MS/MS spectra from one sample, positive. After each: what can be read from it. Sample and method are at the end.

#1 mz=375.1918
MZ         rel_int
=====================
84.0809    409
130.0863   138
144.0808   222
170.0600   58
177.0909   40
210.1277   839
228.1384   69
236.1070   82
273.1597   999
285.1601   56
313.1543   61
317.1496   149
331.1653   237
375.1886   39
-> Ion C20H27N2O5+, likely [M+H]+ of C20H26N2O5; structure open. Confidence 0.87. RT = 3.2 min.
Peak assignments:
  84.0809 = C5H10N+
  130.0863 = C6H12NO2+
  144.0808 = C10H10N+
  170.0600 = C11H8NO+
  177.0909 = C11H13O2+
  210.1277 = C15H16N+
  228.1384 = C15H18NO+
  273.1597 = C16H21N2O2+
  285.1601 = C17H21N2O2+ (C3H6O3 lost)
  313.1543 = C18H21N2O3+ (C2H6O2 lost)
  317.1496 = C17H21N2O4+ (C3H6O lost)
  331.1653 = C18H23N2O4+ (C2H4O lost)
  375.1886 = C20H27N2O5+ precursor

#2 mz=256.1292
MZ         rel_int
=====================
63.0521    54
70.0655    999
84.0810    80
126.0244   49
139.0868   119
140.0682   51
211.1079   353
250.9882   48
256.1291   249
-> Composition C11H18N3O4+; not identified further. Confidence 0.90. RT = 1.5 min.
Peak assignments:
  70.0655 = C4H8N+
  84.0810 = C5H10N+
  139.0868 = C7H11N2O+
  211.1079 = C10H15N2O3+ (CH3NO lost)
  256.1291 = C11H18N3O4+ precursor

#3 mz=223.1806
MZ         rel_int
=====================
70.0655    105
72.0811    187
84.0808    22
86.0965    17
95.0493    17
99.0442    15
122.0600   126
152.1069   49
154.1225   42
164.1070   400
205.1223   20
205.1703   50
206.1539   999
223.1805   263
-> Ion C13H23N2O+, likely [M+H]+ of C13H22N2O; structure open. Confidence 0.98. RT = 2.9 min.
Peak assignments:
  70.0655 = C4H8N+
  72.0811 = C4H10N+
  122.0600 = C7H8NO+
  152.1069 = C9H14NO+ (C4H9N lost)
  154.1225 = C9H16NO+ (C4H7N lost)
  164.1070 = C10H14NO+ (C3H9N lost)
  205.1703 = C13H21N2+ (H2O lost)
  206.1539 = C13H20NO+ (NH3 lost)
  223.1805 = C13H23N2O+ precursor

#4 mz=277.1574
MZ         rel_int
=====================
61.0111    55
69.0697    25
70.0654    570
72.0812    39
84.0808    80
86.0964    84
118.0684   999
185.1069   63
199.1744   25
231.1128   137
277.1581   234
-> Ion C12H25N2O3S+, likely [M+H]+ of C12H24N2O3S; structure open. Class: Carboxylic acids and derivatives. Confidence 0.99. RT = 2.1 min.
Peak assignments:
  61.0111 = C2H5S+
  70.0654 = C4H8N+
  84.0808 = C5H10N+
  86.0964 = C5H12N+
  118.0684 = C5H12NS+
  277.1581 = C12H25N2O3S+ precursor

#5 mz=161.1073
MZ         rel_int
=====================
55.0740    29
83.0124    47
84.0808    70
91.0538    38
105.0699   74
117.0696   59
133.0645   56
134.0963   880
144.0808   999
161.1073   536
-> Ion C10H13N2+, likely [M+H]+ of C10H12N2; structure open. Confidence 0.86. RT = 1.2 min.
Peak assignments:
  84.0808 = C5H10N+ (C5H3N lost)
  105.0699 = C8H9+ (C2H4N2 lost)
  117.0696 = C9H9+ (CH4N2 lost)
  134.0963 = C9H12N+ (HCN lost)
  144.0808 = C10H10N+ (NH3 lost)
  161.1073 = C10H13N2+ precursor

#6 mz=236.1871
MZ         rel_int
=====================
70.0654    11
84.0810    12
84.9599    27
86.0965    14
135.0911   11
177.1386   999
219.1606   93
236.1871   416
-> Composition C12H22N5+; not identified further. Confidence 0.99. RT = 2.5 min.
Peak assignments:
  177.1386 = C11H17N2+ (CH5N3 lost)
  219.1606 = C12H19N4+ (NH3 lost)
  236.1871 = C12H22N5+ precursor

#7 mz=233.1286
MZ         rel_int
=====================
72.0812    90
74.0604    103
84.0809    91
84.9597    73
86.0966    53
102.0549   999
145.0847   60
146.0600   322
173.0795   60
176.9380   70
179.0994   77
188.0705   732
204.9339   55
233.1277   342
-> Ion C13H17N2O2+, likely [M+H]+ of C13H16N2O2; structure open. Class: Indoles and derivatives. Confidence 0.90. RT = 1.2 min.
Peak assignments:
  72.0812 = C4H10N+
  74.0604 = C3H8NO+
  84.0809 = C5H10N+
  86.0966 = C5H12N+
  102.0549 = C4H8NO2+
  146.0600 = C9H8NO+ (C4H9NO lost)
  188.0705 = C11H10NO2+ (C2H7N lost)
  233.1277 = C13H17N2O2+ precursor
Structure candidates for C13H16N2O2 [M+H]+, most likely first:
  0.28 2-(dimethylamino)-3-(1H-indol-3-yl)propanoic acid, CN(C)C(Cc1c[nH]c2ccccc12)C(=O)O
  0.72 none of these

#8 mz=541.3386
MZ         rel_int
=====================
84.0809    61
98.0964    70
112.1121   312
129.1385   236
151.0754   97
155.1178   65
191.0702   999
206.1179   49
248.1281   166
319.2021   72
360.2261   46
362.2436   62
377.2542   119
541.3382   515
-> Ion C30H45N4O5+, likely [M+H]+ of C30H44N4O5; structure open. Confidence 0.90. RT = 2.6 min.
Peak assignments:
  84.0809 = C5H10N+
  98.0964 = C6H12N+
  112.1121 = C7H14N+
  129.1385 = C7H17N2+
  151.0754 = C9H11O2+
  155.1178 = C8H15N2O+
  191.0702 = C11H11O3+
  206.1179 = C12H16NO2+
  248.1281 = C14H18NO3+
  319.2021 = C18H27N2O3+
  362.2436 = C20H32N3O3+
  377.2542 = C20H33N4O3+
  541.3382 = C30H45N4O5+ precursor

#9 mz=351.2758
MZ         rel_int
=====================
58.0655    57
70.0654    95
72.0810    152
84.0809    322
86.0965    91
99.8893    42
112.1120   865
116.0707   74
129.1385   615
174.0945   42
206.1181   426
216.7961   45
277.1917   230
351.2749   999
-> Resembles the [M+H-H2O]+ spectrum of FA 8:2;O amide of spermine (m/z 323.2805); the precursor differs by +CO. Ion formula C19H35N4O2+. The formula is firmer than the structure. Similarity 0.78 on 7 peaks. RT = 2.6 min.
Peak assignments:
  58.0655 = C3H8N+
  72.0810 = C4H10N+
  84.0809 = C5H10N+
  112.1120 = C7H14N+
  129.1385 = C7H17N2+
  206.1181 = C12H16NO2+
  277.1917 = C16H25N2O2+ (C3H10N2 lost)
  351.2749 = C19H35N4O2+ precursor

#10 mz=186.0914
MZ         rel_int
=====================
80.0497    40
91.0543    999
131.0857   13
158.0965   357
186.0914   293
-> Composition C12H12NO+; not identified further. Confidence 1.00. RT = 3.3 min.
Peak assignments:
  91.0543 = C7H7+ (C5H5NO lost)
  158.0965 = C11H12N+ (CO lost)
  186.0914 = C12H12NO+ precursor

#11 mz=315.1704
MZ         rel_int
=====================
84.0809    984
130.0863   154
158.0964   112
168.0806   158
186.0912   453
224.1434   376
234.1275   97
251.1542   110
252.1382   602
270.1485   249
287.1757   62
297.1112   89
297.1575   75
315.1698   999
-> Composition C18H23N2O3+; not identified further. Confidence 0.91. RT = 2.7 min.
Peak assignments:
  84.0809 = C5H10N+
  130.0863 = C6H12NO2+
  158.0964 = C11H12N+
  168.0806 = C12H10N+
  186.0912 = C12H12NO+
  224.1434 = C16H18N+ (C2H5NO3 lost)
  234.1275 = C17H16N+ (CH7NO3 lost)
  251.1542 = C17H19N2+ (CH2O2 + H2O lost)
  252.1382 = C17H18NO+ (CH5NO2 lost)
  270.1485 = C17H20NO2+ (CH3NO lost)
  287.1757 = C17H23N2O2+ (CO lost)
  315.1698 = C18H23N2O3+ precursor

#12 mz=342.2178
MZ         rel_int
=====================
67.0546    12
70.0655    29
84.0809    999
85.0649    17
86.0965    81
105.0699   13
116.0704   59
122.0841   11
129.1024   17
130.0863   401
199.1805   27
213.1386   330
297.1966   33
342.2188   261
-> Ion C20H28N3O2+; neutral C20H27N3O2, RDBE 9; structure open. RT = 2.5 min.
Peak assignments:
  84.0809 = C5H10N+
  86.0965 = C5H12N+
  116.0704 = C5H10NO2+
  130.0863 = C6H12NO2+
  213.1386 = C14H17N2+
  342.2188 = C20H28N3O2+ precursor

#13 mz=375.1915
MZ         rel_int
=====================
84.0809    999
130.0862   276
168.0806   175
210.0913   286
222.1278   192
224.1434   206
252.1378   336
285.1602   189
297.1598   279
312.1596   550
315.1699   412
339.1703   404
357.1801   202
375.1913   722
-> Ion C20H27N2O5+, likely [M+H]+ of C20H26N2O5; structure open. Confidence 0.88. RT = 2.8 min.
Peak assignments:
  84.0809 = C5H10N+
  130.0862 = C6H12NO2+
  168.0806 = C12H10N+
  210.0913 = C14H12NO+
  222.1278 = C16H16N+
  224.1434 = C16H18N+
  252.1378 = C17H18NO+
  285.1602 = C17H21N2O2+ (C3H6O3 lost)
  297.1598 = C18H21N2O2+ (C2H6O3 lost)
  312.1596 = C19H22NO3+ (CH5NO2 lost)
  315.1699 = C18H23N2O3+ (C2H4O2 lost)
  339.1703 = C20H23N2O3+ (2 H2O lost)
  357.1801 = C20H25N2O4+ (H2O lost)
  375.1913 = C20H27N2O5+ precursor

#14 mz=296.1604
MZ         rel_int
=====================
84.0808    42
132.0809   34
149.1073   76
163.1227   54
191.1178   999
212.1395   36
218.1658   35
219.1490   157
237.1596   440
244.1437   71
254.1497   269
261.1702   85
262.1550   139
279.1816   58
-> Composition C14H22N3O4+; not identified further. Confidence 0.96. RT = 1.3 min.
Peak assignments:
  84.0808 = C5H10N+
  149.1073 = C9H13N2+
  163.1227 = C10H15N2+
  191.1178 = C11H15N2O+
  219.1490 = C13H19N2O+ (CH3NO3 lost)
  237.1596 = C13H21N2O2+ (CHNO2 lost)
  254.1497 = C12H20N3O3+ (C2H2O lost)

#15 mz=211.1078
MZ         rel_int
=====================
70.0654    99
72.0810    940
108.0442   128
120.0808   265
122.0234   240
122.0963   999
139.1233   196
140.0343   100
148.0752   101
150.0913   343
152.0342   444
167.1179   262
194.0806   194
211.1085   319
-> Ion C10H15N2O3+, likely [M+H]+ of C10H14N2O3; structure open. Confidence 0.91. RT = 1.2 min.
Peak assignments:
  70.0654 = C4H8N+
  72.0810 = C4H10N+
  108.0442 = C6H6NO+
  120.0808 = C8H10N+ (C2H5NO3 lost)
  122.0234 = C6H4NO2+ (C4H11NO lost)
  122.0963 = C8H12N+ (C2H3NO3 lost)
  139.1233 = C8H15N2+ (C2O3 lost)
  140.0343 = C6H6NO3+ (C4H9N lost)
  148.0752 = C9H10NO+ (CH5NO2 lost)
  150.0913 = C9H12NO+ (CH3NO2 lost)
  152.0342 = C7H6NO3+ (C3H9N lost)
  167.1179 = C9H15N2O+ (CO2 lost)
  194.0806 = C10H12NO3+ (NH3 lost)
  211.1085 = C10H15N2O3+ precursor
Structure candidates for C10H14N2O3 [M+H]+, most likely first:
  0.12 NCCCCn1c(C=O)ccc1C(=O)O (in silico)
  0.88 none of these

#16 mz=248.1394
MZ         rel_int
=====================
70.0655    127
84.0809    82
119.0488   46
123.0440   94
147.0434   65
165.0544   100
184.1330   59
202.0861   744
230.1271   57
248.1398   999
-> Ion C13H18N3O2+, likely [M+H]+ of C13H17N3O2; structure open. Confidence 0.75. RT = 1.3 min.
Peak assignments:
  70.0655 = C4H8N+
  84.0809 = C5H10N+
  119.0488 = C8H7O+
  123.0440 = C7H7O2+
  147.0434 = C9H7O2+
  202.0861 = C12H12NO2+ (CH6N2 lost)
  248.1398 = C13H18N3O2+ precursor

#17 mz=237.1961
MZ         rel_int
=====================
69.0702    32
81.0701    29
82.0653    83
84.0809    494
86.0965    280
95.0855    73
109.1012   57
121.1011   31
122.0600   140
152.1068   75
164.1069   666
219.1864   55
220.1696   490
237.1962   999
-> Ion C14H25N2O+, likely [M+H]+ of C14H24N2O; structure open. Confidence 0.87. RT = 3.1 min.
Peak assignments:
  69.0702 = C5H9+
  81.0701 = C6H9+
  82.0653 = C5H8N+
  84.0809 = C5H10N+
  86.0965 = C5H12N+
  95.0855 = C7H11+
  109.1012 = C8H13+
  121.1011 = C9H13+
  122.0600 = C7H8NO+
  152.1068 = C9H14NO+ (C5H11N lost)
  164.1069 = C10H14NO+ (C4H11N lost)
  219.1864 = C14H23N2+ (H2O lost)
  220.1696 = C14H22NO+ (NH3 lost)
  237.1962 = C14H25N2O+ precursor

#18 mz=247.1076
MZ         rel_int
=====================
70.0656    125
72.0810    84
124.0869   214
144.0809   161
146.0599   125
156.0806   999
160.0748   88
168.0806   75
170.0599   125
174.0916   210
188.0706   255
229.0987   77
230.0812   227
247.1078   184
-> Ion C13H15N2O3+, likely [M+H]+ of C13H14N2O3; structure open. Confidence 0.92. RT = 1.4 min.
Peak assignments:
  70.0656 = C4H8N+
  72.0810 = C4H10N+
  144.0809 = C10H10N+
  146.0599 = C9H8NO+
  156.0806 = C11H10N+ (C2H5NO3 lost)
  160.0748 = C10H10NO+ (C3H5NO2 lost)
  168.0806 = C12H10N+ (CH5NO3 lost)
  170.0599 = C11H8NO+ (C2H7NO2 lost)
  174.0916 = C11H12NO+ (C2H3NO2 lost)
  188.0706 = C11H10NO2+ (C2H5NO lost)
  230.0812 = C13H12NO3+ (NH3 lost)
  247.1078 = C13H15N2O3+ precursor
Structure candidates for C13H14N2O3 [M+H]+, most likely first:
  0.43 O=C(O)C1Cc2c([nH]c3ccccc23)C(CO)N1
  0.04 2-amino-5-(1H-indol-3-yl)-4-oxopentanoic acid, NC(CC(=O)Cc1c[nH]c2ccccc12)C(=O)O
  0.53 none of these

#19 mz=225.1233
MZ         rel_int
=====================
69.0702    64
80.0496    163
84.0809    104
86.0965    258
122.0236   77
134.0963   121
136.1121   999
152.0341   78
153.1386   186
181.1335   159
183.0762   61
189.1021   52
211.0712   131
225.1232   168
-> Ion C11H17N2O3+, likely [M+H]+ of C11H16N2O3; structure open. Confidence 0.95. RT = 2.1 min.
Peak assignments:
  69.0702 = C5H9+
  80.0496 = C5H6N+
  84.0809 = C5H10N+
  86.0965 = C5H12N+
  122.0236 = C6H4NO2+
  134.0963 = C9H12N+ (C2H5NO3 lost)
  136.1121 = C9H14N+ (C2H3NO3 lost)
  152.0341 = C7H6NO3+ (C4H11N lost)
  153.1386 = C9H17N2+ (C2O3 lost)
  181.1335 = C10H17N2O+ (CO2 lost)
  183.0762 = C8H11N2O3+ (C3H6 lost)
  189.1021 = C11H13N2O+ (2 H2O lost)
  225.1232 = C11H17N2O3+ precursor
Structure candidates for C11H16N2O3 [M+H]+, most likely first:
  0.12 NCCCCCn1c(C=O)ccc1C(=O)O (in silico)
  0.88 none of these

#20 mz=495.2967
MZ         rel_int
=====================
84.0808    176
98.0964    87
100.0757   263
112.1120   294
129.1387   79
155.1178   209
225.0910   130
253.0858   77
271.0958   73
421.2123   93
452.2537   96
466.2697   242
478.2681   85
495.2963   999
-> Ion C28H39N4O4+, likely [M+H]+ of C28H38N4O4; structure open. Class: Macrolactams. Confidence 0.99. RT = 2.5 min.
Peak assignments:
  84.0808 = C5H10N+
  98.0964 = C6H12N+
  100.0757 = C5H10NO+
  112.1120 = C7H14N+
  129.1387 = C7H17N2+
  155.1178 = C8H15N2O+
  225.0910 = C15H13O2+
  253.0858 = C16H13O3+
  271.0958 = C16H15O4+
  421.2123 = C25H29N2O4+ (C3H10N2 lost)
  452.2537 = C26H34N3O4+ (C2H5N lost)
  466.2697 = C27H36N3O4+ (CH3N lost)
  495.2963 = C28H39N4O4+ precursor
Structure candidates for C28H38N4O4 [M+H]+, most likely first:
  0.18 O=C1CC2NCCCNCCCCN(CCCN1)C(=O)CCc1ccc(O)c(c1)Oc1ccc2cc1 (in silico)
  0.82 none of these

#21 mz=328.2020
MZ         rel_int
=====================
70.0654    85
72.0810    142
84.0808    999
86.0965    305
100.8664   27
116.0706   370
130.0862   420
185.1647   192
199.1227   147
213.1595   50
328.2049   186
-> Formula C19H25N3O2 ([M+H]+), rings plus double bonds: 9. No structure assigned. RT = 2.0 min.
Peak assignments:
  70.0654 = C4H8N+
  72.0810 = C4H10N+
  84.0808 = C5H10N+
  86.0965 = C5H12N+
  116.0706 = C5H10NO2+
  130.0862 = C6H12NO2+
  185.1647 = C10H21N2O+
  199.1227 = C13H15N2+
  213.1595 = C11H21N2O2+
  328.2049 = C19H26N3O2+ precursor

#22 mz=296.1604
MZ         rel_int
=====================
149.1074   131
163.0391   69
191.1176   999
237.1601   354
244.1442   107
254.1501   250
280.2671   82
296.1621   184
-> Composition C14H22N3O4+; not identified further. Confidence 0.96. RT = 1.7 min.
Peak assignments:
  149.1074 = C9H13N2+
  163.0391 = C9H7O3+
  191.1176 = C11H15N2O+
  237.1601 = C13H21N2O2+ (CHNO2 lost)
  254.1501 = C12H20N3O3+ (C2H2O lost)
  296.1621 = C14H22N3O4+ precursor

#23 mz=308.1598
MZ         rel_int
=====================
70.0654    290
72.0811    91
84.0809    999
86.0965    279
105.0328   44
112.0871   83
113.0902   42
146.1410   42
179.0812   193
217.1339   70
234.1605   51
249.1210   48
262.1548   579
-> Composition C15H22N3O4+; not identified further. Confidence 0.99. RT = 2.1 min.
Peak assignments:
  70.0654 = C4H8N+
  72.0811 = C4H10N+
  84.0809 = C5H10N+
  86.0965 = C5H12N+
  105.0328 = C7H5O+
  112.0871 = C5H10N3+
  179.0812 = C9H11N2O2+
  217.1339 = C13H17N2O+ (C2H5NO3 lost)
  234.1605 = C13H20N3O+ (C2H2O3 lost)
  262.1548 = C14H20N3O2+ (CH2O2 lost)

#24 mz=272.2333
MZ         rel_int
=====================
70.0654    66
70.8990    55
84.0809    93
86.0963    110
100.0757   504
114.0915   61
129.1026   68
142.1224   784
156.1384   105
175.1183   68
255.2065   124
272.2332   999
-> Best ion formula, uncertain: C14H30N3O2+. Confidence 0.76. RT = 1.2 min.
Peak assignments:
  70.0654 = C4H8N+
  84.0809 = C5H10N+
  86.0963 = C5H12N+
  100.0757 = C5H10NO+
  114.0915 = C6H12NO+
  129.1026 = C6H13N2O+
  142.1224 = C8H16NO+
  156.1384 = C9H18NO+
  255.2065 = C14H27N2O2+ (NH3 lost)
  272.2332 = C14H30N3O2+ precursor

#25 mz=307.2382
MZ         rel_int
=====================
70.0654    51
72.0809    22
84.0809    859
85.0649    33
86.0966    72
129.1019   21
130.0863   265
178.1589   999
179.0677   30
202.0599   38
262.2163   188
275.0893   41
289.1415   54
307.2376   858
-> Composition C18H31N2O2+; not identified further. Class: Carboxylic acids and derivatives. Confidence 0.98. RT = 2.5 min.
Peak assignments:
  70.0654 = C4H8N+
  84.0809 = C5H10N+
  86.0966 = C5H12N+
  130.0863 = C6H12NO2+
  178.1589 = C12H20N+
  262.2163 = C17H28NO+ (CH3NO lost)
  307.2376 = C18H31N2O2+ precursor

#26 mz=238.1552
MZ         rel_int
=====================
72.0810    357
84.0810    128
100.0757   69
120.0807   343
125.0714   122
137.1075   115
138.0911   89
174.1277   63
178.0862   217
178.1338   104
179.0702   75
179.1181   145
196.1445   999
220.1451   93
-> Composition C12H20N3O2+; not identified further. Confidence 0.91. RT = 1.2 min.
Peak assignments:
  72.0810 = C4H10N+
  84.0810 = C5H10N+
  100.0757 = C5H10NO+
  120.0807 = C8H10N+
  125.0714 = C6H9N2O+
  137.1075 = C8H13N2+
  138.0911 = C8H12NO+
  178.0862 = C10H12NO2+ (C2H8N2 lost)
  178.1338 = C10H16N3+ (C2H4O2 lost)
  179.1181 = C10H15N2O+ (C2H5NO lost)
  196.1445 = C10H18N3O+ (C2H2O lost)
  220.1451 = C12H18N3O+ (H2O lost)

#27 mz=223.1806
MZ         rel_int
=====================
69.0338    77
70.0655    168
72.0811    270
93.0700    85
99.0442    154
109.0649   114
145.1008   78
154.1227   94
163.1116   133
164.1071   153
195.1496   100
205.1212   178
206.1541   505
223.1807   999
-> Ion C13H23N2O+, likely [M+H]+ of C13H22N2O; structure open. Confidence 0.93. RT = 3.3 min.
Peak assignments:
  69.0338 = C4H5O+
  70.0655 = C4H8N+
  72.0811 = C4H10N+
  93.0700 = C7H9+
  109.0649 = C7H9O+
  145.1008 = C11H13+ (C2H10N2O lost)
  154.1227 = C9H16NO+ (C4H7N lost)
  163.1116 = C11H15O+ (C2H8N2 lost)
  164.1071 = C10H14NO+ (C3H9N lost)
  195.1496 = C11H19N2O+ (C2H4 lost)
  206.1541 = C13H20NO+ (NH3 lost)
  223.1807 = C13H23N2O+ precursor

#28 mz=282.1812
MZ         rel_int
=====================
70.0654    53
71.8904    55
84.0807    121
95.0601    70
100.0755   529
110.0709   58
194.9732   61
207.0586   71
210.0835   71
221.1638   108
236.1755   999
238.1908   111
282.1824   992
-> Ion C14H24N3O3+, likely [M+H]+ of C14H23N3O3; structure open. Confidence 0.86. RT = 1.9 min.
Peak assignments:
  70.0654 = C4H8N+
  84.0807 = C5H10N+
  95.0601 = C5H7N2+
  100.0755 = C5H10NO+
  110.0709 = C5H8N3+
  236.1755 = C13H22N3O+ (CH2O2 lost)
  238.1908 = C13H24N3O+ (CO2 lost)
  282.1824 = C14H24N3O3+ precursor

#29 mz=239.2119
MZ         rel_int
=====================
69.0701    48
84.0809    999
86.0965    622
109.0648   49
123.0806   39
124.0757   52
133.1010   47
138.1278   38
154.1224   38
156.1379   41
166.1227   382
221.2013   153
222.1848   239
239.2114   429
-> Composition C14H27N2O+; not identified further. Confidence 0.95. RT = 3.1 min.
Peak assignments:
  69.0701 = C5H9+
  84.0809 = C5H10N+
  86.0965 = C5H12N+
  109.0648 = C7H9O+
  124.0757 = C7H10NO+
  156.1379 = C9H18NO+ (C5H9N lost)
  166.1227 = C10H16NO+ (C4H11N lost)
  221.2013 = C14H25N2+ (H2O lost)
  222.1848 = C14H24NO+ (NH3 lost)
  239.2114 = C14H27N2O+ precursor

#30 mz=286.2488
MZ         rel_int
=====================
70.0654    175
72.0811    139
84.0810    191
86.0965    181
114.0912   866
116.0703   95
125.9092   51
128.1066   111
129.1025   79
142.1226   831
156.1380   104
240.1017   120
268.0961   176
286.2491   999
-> Composition C15H32N3O2+; not identified further. Confidence 0.96. RT = 2.1 min.
Peak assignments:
  70.0654 = C4H8N+
  72.0811 = C4H10N+
  84.0810 = C5H10N+
  86.0965 = C5H12N+
  114.0912 = C6H12NO+
  116.0703 = C5H10NO2+
  128.1066 = C7H14NO+
  129.1025 = C6H13N2O+
  142.1226 = C8H16NO+
  156.1380 = C9H18NO+
  286.2491 = C15H32N3O2+ precursor

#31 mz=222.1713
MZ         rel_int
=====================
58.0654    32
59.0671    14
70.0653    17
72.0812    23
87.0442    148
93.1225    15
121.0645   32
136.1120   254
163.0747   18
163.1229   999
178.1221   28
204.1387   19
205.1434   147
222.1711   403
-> Ion C11H20N5+, likely [M+H]+ of C11H19N5; structure open. Confidence 0.94. RT = 2.0 min.
Peak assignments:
  136.1120 = C9H14N+ (C2H6N4 lost)
  163.1229 = C10H15N2+ (CH5N3 lost)
  222.1711 = C11H20N5+ precursor

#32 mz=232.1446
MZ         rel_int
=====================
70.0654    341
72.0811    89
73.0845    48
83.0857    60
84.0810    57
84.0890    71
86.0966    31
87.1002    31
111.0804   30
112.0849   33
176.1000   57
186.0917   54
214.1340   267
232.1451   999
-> Best ion formula, uncertain: C13H18N3O+. Confidence 0.78. RT = 2.7 min.
Peak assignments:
  70.0654 = C4H8N+
  72.0811 = C4H10N+
  83.0857 = C6H11+
  84.0810 = C5H10N+
  86.0966 = C5H12N+
  111.0804 = C7H11O+
  186.0917 = C12H12NO+ (CH6N2 lost)
  214.1340 = C13H16N3+ (H2O lost)
  232.1451 = C13H18N3O+ precursor

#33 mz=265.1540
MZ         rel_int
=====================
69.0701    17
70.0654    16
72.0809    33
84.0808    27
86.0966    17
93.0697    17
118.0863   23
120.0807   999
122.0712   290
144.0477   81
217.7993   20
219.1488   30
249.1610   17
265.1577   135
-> Formula C14H20N2O3, ion [M+H]+. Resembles Phenylalanylvaline (CC(C)C(NC(=O)C(N)Cc1ccccc1)C(=O)O) but not peak for peak; possibly an isomer. Class: Organic acids and derivatives / Carboxylic acids and derivatives. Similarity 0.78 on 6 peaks. RT = 1.4 min.
Peak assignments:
  70.0654 = C4H8N+
  72.0809 = C4H10N+
  84.0808 = C5H10N+
  86.0966 = C5H12N+
  118.0863 = C5H12NO2+
  120.0807 = C8H10N+
  219.1488 = C13H19N2O+ (CH2O2 lost)
  265.1577 = C14H21N2O3+ precursor

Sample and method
Source given for the study: environmental samples
Instrument: Q Exactive
Run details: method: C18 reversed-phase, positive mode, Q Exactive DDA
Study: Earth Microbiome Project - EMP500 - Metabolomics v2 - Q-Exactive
